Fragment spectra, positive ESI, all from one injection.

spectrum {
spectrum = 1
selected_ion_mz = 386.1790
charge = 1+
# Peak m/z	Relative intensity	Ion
161.0952	1329	C11H13O+
189.0901	2342	C12H13O2+ (loss of C6H15NO6)
231.1008	1330
245.1166	1846	C15H17O3+ (loss of C3H11NO5)
259.1318	1683	C16H19O3+ (loss of C2H9NO5)
263.1266	1490	C15H19O4+ (loss of C3H9NO4)
273.1108	2214	C16H17O4+ (loss of C2H11NO4)
287.1261	1792	C17H19O4+ (loss of CH9NO4)
291.1210	3352	C16H19O5+ (loss of C2H9NO3)
305.1370	4709	C17H21O5+ (loss of CH7NO3)
319.1157	1781	C17H19O6+ (loss of CH9NO2)
323.1470	3423	C17H23O6+ (loss of CH5NO2)
333.1313	3659	C18H21O6+ (loss of 2 H2O + NH3)
333.1681	1711
337.1269	2019	C17H21O7+ (loss of CH7NO)
351.1424	9999	C18H23O7+ (loss of H2O + NH3)
351.1796	1671
369.1541	3259	C18H25O8+ (loss of NH3)
}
C18H28NO8+; most likely C18H24O8 as [M+NH4]+. No structure assigned. RT 5.6 min.

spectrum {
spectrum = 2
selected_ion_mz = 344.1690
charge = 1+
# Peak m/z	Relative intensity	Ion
161.0956	1194	C11H13O+ (loss of C5H13NO6)
179.1058	1091	C11H15O2+ (loss of C5H11NO5)
183.0644	1850	C9H11O4+ (loss of C7H15NO3)
189.0900	2394	C12H13O2+ (loss of C4H13NO5)
203.1057	1632	C13H15O2+ (loss of C3H11NO5)
207.1006	1736	C12H15O3+ (loss of C4H11NO4)
217.0851	1527	C13H13O3+ (loss of C3H13NO4)
221.1163	1422	C13H17O3+ (loss of C3H9NO4)
231.1007	2470	C14H15O3+ (loss of C2H11NO4)
235.0956	1174	C13H15O4+ (loss of C3H11NO3)
249.1110	4565	C14H17O4+ (loss of C2H9NO3)
263.1266	1349	C15H19O4+ (loss of CH7NO3)
267.1214	1747	C14H19O5+ (loss of C2H7NO2)
277.1056	3967	C15H17O5+ (loss of CH9NO2)
281.1368	1293	C15H21O5+ (loss of CH5NO2)
291.1210	2240	C16H19O5+ (loss of 2 H2O + NH3)
309.1314	9999	C16H21O6+ (loss of H2O + NH3)
327.1419	4628	C16H23O7+ (loss of NH3)
}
C16H26NO7+; most likely C16H22O7 as [M+NH4]+. No structure assigned. RT 5.4 min.

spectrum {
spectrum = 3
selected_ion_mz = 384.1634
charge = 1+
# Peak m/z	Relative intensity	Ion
128.1063	6035	C7H14NO+
156.1014	5771	C8H14NO2+
229.1211	2776	C15H17O2+ (loss of C3H9NO6)
233.1165	2829	C14H17O3+ (loss of C4H9NO5)
275.1261	3686	C16H19O4+ (loss of C2H7NO4)
285.1465	2771
289.1053	3442	C16H17O5+ (loss of C2H9NO3)
303.1209	4882	C17H19O5+ (loss of CH7NO3)
303.1571	4130
307.1158	3215	C16H19O6+ (loss of C2H7NO2)
321.1316	6313	C17H21O6+ (loss of CH5NO2)
331.1154	3559	C18H19O6+ (loss of 2 H2O + NH3)
331.1523	5800
335.1112	3005	C17H19O7+ (loss of CH7NO)
349.1263	9999	C18H21O7+ (loss of H2O + NH3)
349.1636	8393
367.1371	8905	C18H23O8+ (loss of NH3)
367.1749	3386
}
Ion formula C18H26NO8+; adduct and structure open. Another ion of the same compound would help confirm this. RT 5.3 min.

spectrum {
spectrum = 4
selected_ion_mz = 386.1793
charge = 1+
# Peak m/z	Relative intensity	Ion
203.1055	1765	C13H15O2+ (loss of C5H13NO6)
213.1234	2350
231.1004	1897
245.1164	2413	C15H17O3+ (loss of C3H11NO5)
259.1313	1936	C16H19O3+ (loss of C2H9NO5)
263.1262	2001	C15H19O4+ (loss of C3H9NO4)
273.1107	2425	C16H17O4+ (loss of C2H11NO4)
277.1403	1744
287.1262	2856	C17H19O4+ (loss of CH9NO4)
291.1211	3535	C16H19O5+ (loss of C2H9NO3)
305.1362	4792	C17H21O5+ (loss of CH7NO3)
309.1314	1894	C16H21O6+ (loss of C2H7NO2)
319.1164	3039	C17H19O6+ (loss of CH9NO2)
323.1473	4489	C17H23O6+ (loss of CH5NO2)
333.1315	3935	C18H21O6+ (loss of 2 H2O + NH3)
337.1274	1798	C17H21O7+ (loss of CH7NO)
351.1424	9999	C18H23O7+ (loss of H2O + NH3)
369.1526	4299	C18H25O8+ (loss of NH3)
}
C18H28NO8+; most likely C18H24O8 as [M+NH4]+. No structure assigned. RT 5.5 min.

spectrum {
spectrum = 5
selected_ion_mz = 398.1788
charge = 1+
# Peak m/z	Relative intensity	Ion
229.1215	1931	C15H17O2+ (loss of C4H11NO6)
257.1154	2350	C16H17O3+ (loss of C3H11NO5)
271.1312	2311	C17H19O3+ (loss of C2H9NO5)
275.1263	2401	C16H19O4+ (loss of C3H9NO4)
285.1103	2727	C17H17O4+ (loss of C2H11NO4)
289.1413	2311	C17H21O4+ (loss of C2H7NO4)
299.1259	2490	C18H19O4+ (loss of CH9NO4)
303.1210	3139	C17H19O5+ (loss of C2H9NO3)
317.1367	5654	C18H21O5+ (loss of CH7NO3)
321.1317	2085	C17H21O6+ (loss of C2H7NO2)
335.1472	6391	C18H23O6+ (loss of CH5NO2)
345.1317	5932	C19H21O6+ (loss of 2 H2O + NH3)
345.1687	2381
349.1268	1835	C18H21O7+ (loss of CH7NO)
363.1044	1855
363.1421	9999	C19H23O7+ (loss of H2O + NH3)
363.1799	3459
381.1527	6640	C19H25O8+ (loss of NH3)
}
C19H28NO8+; most likely C19H24O8 as [M+NH4]+. No structure assigned. RT 5.3 min.

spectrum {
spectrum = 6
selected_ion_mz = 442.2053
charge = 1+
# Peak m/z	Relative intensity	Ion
225.1272	4008	C16H17O+
231.1016	3215	C14H15O3+
281.1158	9999	C18H17O3+ (loss of C3H15NO6)
283.1314	3935	C18H19O3+ (loss of C3H13NO6)
329.1369	5414	C19H21O5+ (loss of C2H11NO4)
343.1529	4116	C20H23O5+ (loss of CH9NO4)
347.1146	3520
347.1419	3330
361.1253	3139	C19H21O7+ (loss of C2H11NO2)
361.1639	5947	C20H25O6+ (loss of CH7NO3)
375.1451	3073
379.1329	4494
379.1783	3244
389.1580	7138	C21H25O7+ (loss of 2 H2O + NH3)
393.1571	3676
407.1297	6557
407.1736	9755
425.1412	3398
}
C21H32NO9+; most likely C21H28O9 as [M+NH4]+. No structure assigned. RT 5.6 min.

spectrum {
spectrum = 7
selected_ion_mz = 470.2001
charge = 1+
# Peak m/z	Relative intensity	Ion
123.0798	2302	C8H11O+
135.0801	2353	C9H11O+
173.0954	2583	C12H13O+
201.0898	2544	C13H13O2+
215.1062	2322	C14H15O2+
311.1258	2512	C19H19O4+ (loss of C3H13NO6)
329.1362	3174	C19H21O5+ (loss of C3H11NO5)
343.1528	2287	C20H23O5+ (loss of C2H9NO5)
357.1314	2978	C20H21O6+ (loss of C2H11NO4)
361.1631	2639	C20H25O6+ (loss of C2H7NO4)
371.1460	3237	C21H23O6+ (loss of CH9NO4)
375.1430	3430	C20H23O7+ (loss of C2H9NO3)
389.1574	5288	C21H25O7+ (loss of CH7NO3)
403.1392	2756
407.1682	2423	C21H27O8+ (loss of CH5NO2)
417.1486	5561
435.1613	9999	C22H27O9+ (loss of H2O + NH3)
453.1771	3293
}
C22H32NO10+; most likely C22H28O10 as [M+NH4]+. No structure assigned. RT 5.4 min.

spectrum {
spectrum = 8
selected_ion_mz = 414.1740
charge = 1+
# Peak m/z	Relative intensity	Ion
273.1104	2167	C16H17O4+ (loss of C3H11NO5)
287.1265	1777	C17H19O4+ (loss of C2H9NO5)
291.1209	2619	C16H19O5+ (loss of C3H9NO4)
301.1418	1910	C18H21O4+ (loss of CH7NO5)
305.1362	2351	C17H21O5+ (loss of C2H7NO4)
315.1208	2342	C18H19O5+ (loss of CH9NO4)
319.1160	2578	C17H19O6+ (loss of C2H9NO3)
319.1520	1936	C18H23O5+ (loss of CH5NO4)
333.1312	4367	C18H21O6+ (loss of CH7NO3)
333.1682	1954
337.1263	2069	C17H21O7+ (loss of C2H7NO2)
351.1426	5385	C18H23O7+ (loss of CH5NO2)
361.1254	3567	C19H21O7+ (loss of 2 H2O + NH3)
361.1634	4233
365.1193	2033
379.1364	9999	C19H23O8+ (loss of H2O + NH3)
379.1755	3840
397.1458	4533
}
C19H28NO9+; most likely C19H24O9 as [M+NH4]+. No structure assigned. RT 5.4 min.

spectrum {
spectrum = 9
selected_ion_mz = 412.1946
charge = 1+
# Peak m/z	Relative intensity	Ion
271.1315	2486	C17H19O3+ (loss of C3H11NO5)
289.1416	2695	C17H21O4+ (loss of C3H9NO4)
299.1257	2563	C18H19O4+ (loss of C2H11NO4)
313.1413	2477	C19H21O4+ (loss of CH9NO4)
317.1002	2351	C17H17O6+ (loss of C3H13NO2)
317.1370	4204	C18H21O5+ (loss of C2H9NO3)
331.1153	2274	C18H19O6+ (loss of C2H11NO2)
331.1524	5341	C19H23O5+ (loss of CH7NO3)
341.0473	2951
345.1321	2440	C19H21O6+ (loss of CH9NO2)
349.1261	4106	C18H21O7+ (loss of C2H9NO)
349.1633	3921	C19H25O6+ (loss of CH5NO2)
359.1470	4770	C20H23O6+ (loss of 2 H2O + NH3)
359.1852	2396
377.1197	5639
377.1581	9999	C20H25O7+ (loss of H2O + NH3)
395.1226	4165
395.1744	5063
}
C20H30NO8+; most likely C20H26O8 as [M+NH4]+. No structure assigned. RT 5.4 min.

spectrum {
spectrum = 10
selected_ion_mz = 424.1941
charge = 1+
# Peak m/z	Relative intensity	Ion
283.1316	2812	C18H19O3+ (loss of C3H11NO5)
297.1099	2290	C18H17O4+ (loss of C3H13NO4)
297.1459	2411
299.1259	2481	C18H19O4+ (loss of C3H11NO4)
315.1209	3081	C18H19O5+ (loss of C3H11NO3)
315.1567	2571	C19H23O4+ (loss of C2H7NO4)
325.1416	2595	C20H21O4+ (loss of CH9NO4)
329.1361	3169	C19H21O5+ (loss of C2H9NO3)
343.1156	3308	C19H19O6+ (loss of C2H11NO2)
343.1527	4462	C20H23O5+ (loss of CH7NO3)
361.1252	2876	C19H21O7+ (loss of C2H9NO)
361.1653	5073
371.1470	6039	C21H23O6+ (loss of 2 H2O + NH3)
371.1854	2312
389.1193	5912
389.1582	9999	C21H25O7+ (loss of H2O + NH3)
407.1286	3056
407.1714	7157
}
C21H30NO8+; most likely C21H26O8 as [M+NH4]+. No structure assigned. RT 5.3 min.

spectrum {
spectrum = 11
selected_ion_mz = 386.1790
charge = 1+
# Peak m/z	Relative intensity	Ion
203.1059	1533	C13H15O2+ (loss of C5H13NO6)
217.1207	1243	C14H17O2+ (loss of C4H11NO6)
231.1006	1307
245.1161	2381	C15H17O3+ (loss of C3H11NO5)
259.1313	1700	C16H19O3+ (loss of C2H9NO5)
263.1258	1754	C15H19O4+ (loss of C3H9NO4)
273.1106	1841	C16H17O4+ (loss of C2H11NO4)
277.1418	1446	C16H21O4+ (loss of C2H7NO4)
287.1260	2098	C17H19O4+ (loss of CH9NO4)
291.1211	3257	C16H19O5+ (loss of C2H9NO3)
305.1365	4580	C17H21O5+ (loss of CH7NO3)
309.1318	1561	C16H21O6+ (loss of C2H7NO2)
319.1158	1590	C17H19O6+ (loss of CH9NO2)
323.1473	3342	C17H23O6+ (loss of CH5NO2)
333.1313	3703	C18H21O6+ (loss of 2 H2O + NH3)
351.1048	1385
351.1423	9999	C18H23O7+ (loss of H2O + NH3)
369.1531	3452	C18H25O8+ (loss of NH3)
}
C18H28NO8+; most likely C18H24O8 as [M+NH4]+. No structure assigned. RT 5.3 min.

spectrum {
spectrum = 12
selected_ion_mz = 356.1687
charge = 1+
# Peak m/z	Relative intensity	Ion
215.1065	1490	C14H15O2+ (loss of C3H11NO5)
219.1014	1225	C13H15O3+ (loss of C4H11NO4)
229.1214	1515	C15H17O2+ (loss of C2H9NO5)
233.1170	2230	C14H17O3+ (loss of C3H9NO4)
247.1322	1623	C15H19O3+ (loss of C2H7NO4)
251.1264	1604	C14H19O4+ (loss of C3H7NO3)
257.1165	1337	C16H17O3+ (loss of CH9NO4)
261.1110	2041	C15H17O4+ (loss of C2H9NO3)
275.1262	3374	C16H19O4+ (loss of CH7NO3)
279.1209	1692	C15H19O5+ (loss of C2H7NO2)
293.1366	4309	C16H21O5+ (loss of CH5NO2)
303.1210	3054	C17H19O5+ (loss of 2 H2O + NH3)
303.1567	1614
321.1322	9999	C17H21O6+ (loss of H2O + NH3)
321.1683	1994
339.1050	1219
339.1424	6069	C17H23O7+ (loss of NH3)
356.1692	1629	precursor
}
C17H26NO7+; most likely C17H22O7 as [M+NH4]+. No structure assigned. RT 5.3 min.

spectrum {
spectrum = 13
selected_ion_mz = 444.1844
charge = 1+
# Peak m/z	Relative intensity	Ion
109.0644	2428	C7H9O+
117.0541	9999	C5H9O3+
215.1058	2561	C14H15O2+
285.1107	2815	C17H17O4+ (loss of C3H13NO6)
303.1208	3752	C17H19O5+ (loss of C3H11NO5)
313.1050	2494	C18H17O5+ (loss of C2H13NO5)
321.1316	2575	C17H21O6+ (loss of C3H9NO4)
331.1157	4004	C18H19O6+ (loss of C2H11NO4)
345.1311	3745	C19H21O6+ (loss of CH9NO4)
349.1268	3693	C18H21O7+ (loss of C2H9NO3)
363.1420	5292	C19H23O7+ (loss of CH7NO3)
377.1181	3430
381.1525	5205	C19H25O8+ (loss of CH5NO2)
391.1322	7182
391.1837	3664	C17H29NO9+•
395.1312	2477	C19H23O9+ (loss of CH7NO)
409.1460	9672	C20H25O9+ (loss of H2O + NH3)
427.1588	4011	C20H27O10+ (loss of NH3)
}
Ion formula C20H30NO10+; adduct and structure open. RT 5.3 min.

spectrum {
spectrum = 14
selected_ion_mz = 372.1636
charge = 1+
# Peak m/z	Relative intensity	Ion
203.1055	1361	C13H15O2+ (loss of C4H11NO6)
217.0854	1055
231.1010	1970	C14H15O3+ (loss of C3H11NO5)
249.1113	1994	C14H17O4+ (loss of C3H9NO4)
263.1263	1604	C15H19O4+ (loss of C2H7NO4)
277.1054	3293	C15H17O5+ (loss of C2H9NO3)
291.1209	2245	C16H19O5+ (loss of CH7NO3)
291.1572	1972
295.1158	1631	C15H19O6+ (loss of C2H7NO2)
305.1001	1139	C16H17O6+ (loss of CH9NO2)
309.1313	3371	C16H21O6+ (loss of CH5NO2)
319.1156	1731	C17H19O6+ (loss of 2 H2O + NH3)
319.1527	2469
323.1109	1781	C16H19O7+ (loss of CH7NO)
337.1260	9999	C17H21O7+ (loss of H2O + NH3)
337.1635	3308
355.1369	2895	C17H23O8+ (loss of NH3)
355.1748	1166
}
C17H26NO8+; most likely C17H22O8 as [M+NH4]+. No structure assigned. RT 5.5 min.

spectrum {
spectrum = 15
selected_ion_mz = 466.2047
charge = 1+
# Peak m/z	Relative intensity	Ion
121.0642	2561	C8H9O+
161.0952	2477	C11H13O+
175.0743	2408	C11H11O2+
201.0904	2189	C13H13O2+
307.1306	2191	C20H19O3+ (loss of C3H13NO6)
323.1621	2230	C21H23O3+ (loss of C2H9NO6)
325.1416	2663	C20H21O4+ (loss of C3H11NO5)
339.1577	2413	C21H23O4+ (loss of C2H9NO5)
353.1369	2956	C21H21O5+ (loss of C2H11NO4)
367.1515	3117	C22H23O5+ (loss of CH9NO4)
371.1476	2990	C21H23O6+ (loss of C2H9NO3)
385.1636	4846	C22H25O6+ (loss of CH7NO3)
403.1357	2778	C21H23O8+ (loss of C2H9NO)
403.1793	3921
413.1529	5698
413.1965	3557
431.1702	9999	C23H27O8+ (loss of H2O + NH3)
449.1812	4912
}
C23H32NO9+; most likely C23H28O9 as [M+NH4]+. No structure assigned. RT 5.3 min.

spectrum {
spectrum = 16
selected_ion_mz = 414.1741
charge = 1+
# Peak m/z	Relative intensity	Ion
273.1108	2357	C16H17O4+ (loss of C3H11NO5)
287.1260	2353	C17H19O4+ (loss of C2H9NO5)
292.9249	3674
301.1056	2320	C17H17O5+ (loss of C2H11NO4)
301.1417	2602	C18H21O4+ (loss of CH7NO5)
305.1366	2408	C17H21O5+ (loss of C2H7NO4)
319.1159	3589	C17H19O6+ (loss of C2H9NO3)
333.1313	4492	C18H21O6+ (loss of CH7NO3)
333.1682	2495
337.1264	2241	C17H21O7+ (loss of C2H7NO2)
351.1420	3718	C18H23O7+ (loss of CH5NO2)
361.1254	3723	C19H21O7+ (loss of 2 H2O + NH3)
361.1631	3879
365.1209	2326	C18H21O8+ (loss of CH7NO)
379.1367	9999	C19H23O8+ (loss of H2O + NH3)
379.1752	3952
397.1422	4660
397.1855	2252
}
C19H28NO9+; most likely C19H24O9 as [M+NH4]+. No structure assigned. RT 5.5 min.

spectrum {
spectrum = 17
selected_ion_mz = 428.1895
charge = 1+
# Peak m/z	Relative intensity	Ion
231.1011	1787	C14H15O3+ (loss of C6H15NO6)
259.0942	1771
273.1111	1791
287.1263	2895	C17H19O4+ (loss of C3H11NO5)
301.1416	2257	C18H21O4+ (loss of C2H9NO5)
315.1206	2925	C18H19O5+ (loss of C2H11NO4)
329.1370	2885	C19H21O5+ (loss of CH9NO4)
333.1317	3620	C18H21O6+ (loss of C2H9NO3)
347.1481	5214	C19H23O6+ (loss of CH7NO3)
357.1323	1765	C20H21O6+ (loss of H9NO3)
361.1258	2375	C19H21O7+ (loss of CH9NO2)
365.1581	3523	C19H25O7+ (loss of CH5NO2)
375.1420	5278	C20H23O7+ (loss of 2 H2O + NH3)
375.1802	2007
379.1373	2149	C19H23O8+ (loss of CH7NO)
393.1122	1999
393.1527	9999	C20H25O8+ (loss of H2O + NH3)
411.1654	3835
}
C20H30NO9+; most likely C20H26O9 as [M+NH4]+. No structure assigned. RT 5.5 min.

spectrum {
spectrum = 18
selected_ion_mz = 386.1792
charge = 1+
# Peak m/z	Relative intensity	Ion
231.1008	1651
245.1162	2351	C15H17O3+ (loss of C3H11NO5)
259.1316	1687	C16H19O3+ (loss of C2H9NO5)
263.1255	1667	C15H19O4+ (loss of C3H9NO4)
273.1109	1847	C16H17O4+ (loss of C2H11NO4)
277.1419	1797	C16H21O4+ (loss of C2H7NO4)
287.1261	1949	C17H19O4+ (loss of CH9NO4)
291.1213	3130	C16H19O5+ (loss of C2H9NO3)
305.1365	4509	C17H21O5+ (loss of CH7NO3)
309.1308	1692	C16H21O6+ (loss of C2H7NO2)
319.1157	2099	C17H19O6+ (loss of CH9NO2)
323.1472	4074	C17H23O6+ (loss of CH5NO2)
333.1315	4077	C18H21O6+ (loss of 2 H2O + NH3)
337.1265	1940	C17H21O7+ (loss of CH7NO)
351.1046	2038
351.1422	9999	C18H23O7+ (loss of H2O + NH3)
351.1791	1526
369.1531	4248	C18H25O8+ (loss of NH3)
}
C18H28NO8+; most likely C18H24O8 as [M+NH4]+. No structure assigned. RT 5.4 min.

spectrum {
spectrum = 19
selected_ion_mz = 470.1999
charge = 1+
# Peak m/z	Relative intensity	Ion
109.0641	2455	C7H9O+
135.0799	2539	C9H11O+
151.0748	2558	C9H11O2+
329.1366	3288	C19H21O5+ (loss of C3H11NO5)
333.1316	2734	C18H21O6+ (loss of C4H11NO4)
343.1524	2644	C20H23O5+ (loss of C2H9NO5)
357.1313	4211	C20H21O6+ (loss of C2H11NO4)
361.1260	2780	C19H21O7+ (loss of C3H11NO3)
371.1473	4475	C21H23O6+ (loss of CH9NO4)
375.1429	3650	C20H23O7+ (loss of C2H9NO3)
389.1583	6821	C21H25O7+ (loss of CH7NO3)
403.1349	3091
407.1731	3527
417.1475	5956
417.1921	3125
435.1626	9999	C22H27O9+ (loss of H2O + NH3)
453.1825	3203
470.1982	2416	precursor
}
C22H32NO10+; most likely C22H28O10 as [M+NH4]+. No structure assigned. RT 5.3 min.

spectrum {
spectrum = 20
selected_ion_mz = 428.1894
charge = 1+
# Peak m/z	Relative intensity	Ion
161.0953	2112	C11H13O+
227.1065	2044	C15H15O2+
229.1210	2082	C15H17O2+ (loss of C5H13NO7)
287.1260	3042	C17H19O4+ (loss of C3H11NO5)
291.1210	1971	C16H19O5+ (loss of C4H11NO4)
305.1366	1958	C17H21O5+ (loss of C3H9NO4)
315.1208	4008	C18H19O5+ (loss of C2H11NO4)
319.1527	2230	C18H23O5+ (loss of C2H7NO4)
329.1367	3088	C19H21O5+ (loss of CH9NO4)
333.1314	3979	C18H21O6+ (loss of C2H9NO3)
347.1475	5405	C19H23O6+ (loss of CH7NO3)
361.1266	2629	C19H21O7+ (loss of CH9NO2)
365.1584	3437	C19H25O7+ (loss of CH5NO2)
375.1422	5981	C20H23O7+ (loss of 2 H2O + NH3)
375.1803	2179
379.1372	2507	C19H23O8+ (loss of CH7NO)
393.1526	9999	C20H25O8+ (loss of H2O + NH3)
411.1667	3928
}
C20H30NO9+; most likely C20H26O9 as [M+NH4]+. No structure assigned. RT 5.6 min.

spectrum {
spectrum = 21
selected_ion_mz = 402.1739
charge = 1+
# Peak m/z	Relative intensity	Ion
215.1062	2189	C14H15O2+ (loss of C4H13NO7)
219.1008	2337	C13H15O3+ (loss of C5H13NO6)
261.1106	3049	C15H17O4+ (loss of C3H11NO5)
279.1219	2397	C15H19O5+ (loss of C3H9NO4)
289.1056	3022	C16H17O5+ (loss of C2H11NO4)
289.1414	1974	C17H21O4+ (loss of CH7NO5)
293.1365	2336	C16H21O5+ (loss of C2H7NO4)
303.1209	2561	C17H19O5+ (loss of CH9NO4)
307.1155	4336	C16H19O6+ (loss of C2H9NO3)
321.1315	3332	C17H21O6+ (loss of CH7NO3)
335.1104	3110	C17H19O7+ (loss of CH9NO2)
339.1425	3586	C17H23O7+ (loss of CH5NO2)
349.1259	3632	C18H21O7+ (loss of 2 H2O + NH3)
349.1631	3933
353.1216	2815	C17H21O8+ (loss of CH7NO)
367.1371	9999	C18H23O8+ (loss of H2O + NH3)
367.1745	2971
385.1473	2912	C18H25O9+ (loss of NH3)
}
C18H28NO9+; most likely C18H24O9 as [M+NH4]+. No structure assigned. RT 5.5 min.

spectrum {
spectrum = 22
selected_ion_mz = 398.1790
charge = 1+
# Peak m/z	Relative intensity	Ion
257.1163	1983	C16H17O3+ (loss of C3H11NO5)
271.1317	1836	C17H19O3+ (loss of C2H9NO5)
275.1264	1859	C16H19O4+ (loss of C3H9NO4)
285.1107	1669	C17H17O4+ (loss of C2H11NO4)
289.1413	2049	C17H21O4+ (loss of C2H7NO4)
299.1261	2175	C18H19O4+ (loss of CH9NO4)
303.1211	2778	C17H19O5+ (loss of C2H9NO3)
317.1365	3357	C18H21O5+ (loss of CH7NO3)
317.1733	1966
321.1320	2135	C17H21O6+ (loss of C2H7NO2)
335.1472	4494	C18H23O6+ (loss of CH5NO2)
345.1317	4094	C19H21O6+ (loss of 2 H2O + NH3)
345.1689	3281
349.1267	1575	C18H21O7+ (loss of CH7NO)
363.1422	9999	C19H23O7+ (loss of H2O + NH3)
363.1801	3205
381.1527	5678	C19H25O8+ (loss of NH3)
398.1783	1612	precursor
}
C19H28NO8+; most likely C19H24O8 as [M+NH4]+. No structure assigned. RT 5.4 min.

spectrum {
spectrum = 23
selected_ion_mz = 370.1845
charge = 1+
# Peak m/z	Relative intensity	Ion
187.1109	2419	C13H15O+ (loss of C5H13NO6)
215.1059	2788
229.1211	2292	C15H17O2+ (loss of C3H11NO5)
233.1161	2359	C14H17O3+ (loss of C4H11NO4)
243.1364	2291	C16H19O2+ (loss of C2H9NO5)
247.1316	1987	C15H19O3+ (loss of C3H9NO4)
271.1314	3835	C17H19O3+ (loss of CH9NO4)
275.1262	3396	C16H19O4+ (loss of C2H9NO3)
289.1419	6869	C17H21O4+ (loss of CH7NO3)
293.1369	3159	C16H21O5+ (loss of C2H7NO2)
299.1261	1924	C18H19O4+ (loss of H9NO3)
307.1158	2551	C16H19O6+ (loss of C2H9NO)
307.1520	4274	C17H23O5+ (loss of CH5NO2)
317.1366	5707	C18H21O5+ (loss of 2 H2O + NH3)
335.1100	3645
335.1472	9999	C18H23O6+ (loss of H2O + NH3)
353.1204	3354
353.1581	4243	C18H25O7+ (loss of NH3)
}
C18H28NO7+; most likely C18H24O7 as [M+NH4]+. No structure assigned. RT 5.4 min.

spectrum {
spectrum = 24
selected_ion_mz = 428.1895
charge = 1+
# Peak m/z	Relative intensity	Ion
245.1159	2802	C15H17O3+ (loss of C5H13NO6)
259.1312	1705	C16H19O3+ (loss of C4H11NO6)
263.1263	2942	C15H19O4+ (loss of C5H11NO5)
269.1161	1819	C17H17O3+ (loss of C3H13NO6)
287.1260	2817	C17H19O4+ (loss of C3H11NO5)
301.1414	1800	C18H21O4+ (loss of C2H9NO5)
305.1365	2397	C17H21O5+ (loss of C3H9NO4)
315.1212	2252	C18H19O5+ (loss of C2H11NO4)
319.1163	1837	C17H19O6+ (loss of C3H11NO3)
329.1368	2043	C19H21O5+ (loss of CH9NO4)
333.1317	3657	C18H21O6+ (loss of C2H9NO3)
347.1476	4404	C19H23O6+ (loss of CH7NO3)
361.1267	2184	C19H21O7+ (loss of CH9NO2)
365.1580	3579	C19H25O7+ (loss of CH5NO2)
375.1422	3921	C20H23O7+ (loss of 2 H2O + NH3)
375.1851	1985
393.1531	9999	C20H25O8+ (loss of H2O + NH3)
411.1669	3015
}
C20H30NO9+; most likely C20H26O9 as [M+NH4]+. No structure assigned. RT 5.4 min.

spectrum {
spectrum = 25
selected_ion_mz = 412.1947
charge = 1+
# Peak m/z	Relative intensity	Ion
253.1209	2036	C17H17O2+ (loss of C3H13NO6)
257.1154	2030
271.1314	2685	C17H19O3+ (loss of C3H11NO5)
285.1461	2029	C18H21O3+ (loss of C2H9NO5)
289.1418	2046	C17H21O4+ (loss of C3H9NO4)
299.1260	2676	C18H19O4+ (loss of C2H11NO4)
313.1415	2455	C19H21O4+ (loss of CH9NO4)
317.1370	2658	C18H21O5+ (loss of C2H9NO3)
331.1156	2110	C18H19O6+ (loss of C2H11NO2)
331.1523	4428	C19H23O5+ (loss of CH7NO3)
345.1321	2014	C19H21O6+ (loss of CH9NO2)
349.1260	3423	C18H21O7+ (loss of C2H9NO)
349.1637	3476	C19H25O6+ (loss of CH5NO2)
359.1473	5859	C20H23O6+ (loss of 2 H2O + NH3)
377.1194	3933
377.1577	9999	C20H25O7+ (loss of H2O + NH3)
395.1225	4397
395.1753	4482
}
C20H30NO8+; most likely C20H26O8 as [M+NH4]+. No structure assigned. RT 5.5 min.

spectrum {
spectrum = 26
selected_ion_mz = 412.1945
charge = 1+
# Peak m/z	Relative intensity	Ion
271.1308	2418	C17H19O3+ (loss of C3H11NO5)
299.1260	2934	C18H19O4+ (loss of C2H11NO4)
303.1212	2822	C17H19O5+ (loss of C3H11NO3)
307.1161	2142	C16H19O6+ (loss of C4H11NO2)
313.1414	3156	C19H21O4+ (loss of CH9NO4)
317.0997	2250	C17H17O6+ (loss of C3H13NO2)
317.1367	3132	C18H21O5+ (loss of C2H9NO3)
331.1154	2198	C18H19O6+ (loss of C2H11NO2)
331.1524	4975	C19H23O5+ (loss of CH7NO3)
341.1362	2340	C20H21O5+ (loss of H9NO3)
345.1323	2148	C19H21O6+ (loss of CH9NO2)
349.1260	3820	C18H21O7+ (loss of C2H9NO)
349.1638	3767	C19H25O6+ (loss of CH5NO2)
359.1472	7206	C20H23O6+ (loss of 2 H2O + NH3)
377.1194	4694
377.1579	9999	C20H25O7+ (loss of H2O + NH3)
395.1230	3977
395.1740	3989
}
C20H30NO8+; most likely C20H26O8 as [M+NH4]+. No structure assigned. RT 5.3 min.

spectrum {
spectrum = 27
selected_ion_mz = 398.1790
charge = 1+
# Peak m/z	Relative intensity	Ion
257.1159	3132	C16H17O3+ (loss of C3H11NO5)
271.1317	1593	C17H19O3+ (loss of C2H9NO5)
275.1262	2934	C16H19O4+ (loss of C3H9NO4)
285.1103	2042	C17H17O4+ (loss of C2H11NO4)
289.1418	1828	C17H21O4+ (loss of C2H7NO4)
299.1260	2228	C18H19O4+ (loss of CH9NO4)
303.1206	3313	C17H19O5+ (loss of C2H9NO3)
317.1369	5122	C18H21O5+ (loss of CH7NO3)
317.1732	1565
321.1312	1814	C17H21O6+ (loss of C2H7NO2)
335.1470	5624	C18H23O6+ (loss of CH5NO2)
345.1315	4604	C19H21O6+ (loss of 2 H2O + NH3)
345.1686	2580
349.1266	1703	C18H21O7+ (loss of CH7NO)
363.1420	9999	C19H23O7+ (loss of H2O + NH3)
363.1800	2834
381.1524	6454	C19H25O8+ (loss of NH3)
398.1806	2379	precursor
}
C19H28NO8+; most likely C19H24O8 as [M+NH4]+. No structure assigned. RT 5.5 min.

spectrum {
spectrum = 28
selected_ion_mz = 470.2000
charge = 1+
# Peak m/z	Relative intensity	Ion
165.0903	3342	C10H13O2+
173.0956	3203	C12H13O+
207.1003	4397	C12H15O3+
283.1309	3750
311.1254	3911	C19H19O4+ (loss of C3H13NO6)
329.1362	4248	C19H21O5+ (loss of C3H11NO5)
343.1526	3820	C20H23O5+ (loss of C2H9NO5)
357.1317	5571	C20H21O6+ (loss of C2H11NO4)
371.1463	4997	C21H23O6+ (loss of CH9NO4)
371.1831	3762
375.1429	4099	C20H23O7+ (loss of C2H9NO3)
389.1560	7817
403.1355	3776	C21H23O8+ (loss of CH9NO2)
407.1700	5820	C21H27O8+ (loss of CH5NO2)
417.1453	7524
417.1912	4592
435.1640	9999	C22H27O9+ (loss of H2O + NH3)
453.1768	5693
}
C22H32NO10+; most likely C22H28O10 as [M+NH4]+. No structure assigned. RT 5.5 min.

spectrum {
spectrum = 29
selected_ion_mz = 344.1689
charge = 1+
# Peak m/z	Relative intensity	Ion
161.0955	695	C11H13O+ (loss of C5H13NO6)
189.0901	1557	C12H13O2+ (loss of C4H13NO5)
203.1054	1781	C13H15O2+ (loss of C3H11NO5)
217.1213	908	C14H17O2+ (loss of C2H9NO5)
221.1163	1996	C13H17O3+ (loss of C3H9NO4)
227.1062	835	C15H15O2+ (loss of CH11NO5)
231.1007	1299	C14H15O3+ (loss of C2H11NO4)
235.1320	934	C14H19O3+ (loss of C2H7NO4)
245.1161	2622	C15H17O3+ (loss of CH9NO4)
249.1108	1230	C14H17O4+ (loss of C2H9NO3)
263.1265	6616	C15H19O4+ (loss of CH7NO3)
267.1216	679	C14H19O5+ (loss of C2H7NO2)
277.1057	831	C15H17O5+ (loss of CH9NO2)
281.1368	9999	C15H21O5+ (loss of CH5NO2)
291.1210	1054	C16H19O5+ (loss of 2 H2O + NH3)
295.1157	1088	C15H19O6+ (loss of CH7NO)
309.1314	5737	C16H21O6+ (loss of H2O + NH3)
327.1417	3217	C16H23O7+ (loss of NH3)
}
C16H26NO7+; most likely C16H22O7 as [M+NH4]+. No structure assigned. RT 5.5 min.

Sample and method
Source given for the study: environmental samples
MS platform: Q Exactive
Material: soil dissolved organic matter
Extract: solid phase extraction (PPL), methanol
Method: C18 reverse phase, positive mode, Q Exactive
Setting: Amazon rain-forest soil
Data set: Soil DOM
Keywords: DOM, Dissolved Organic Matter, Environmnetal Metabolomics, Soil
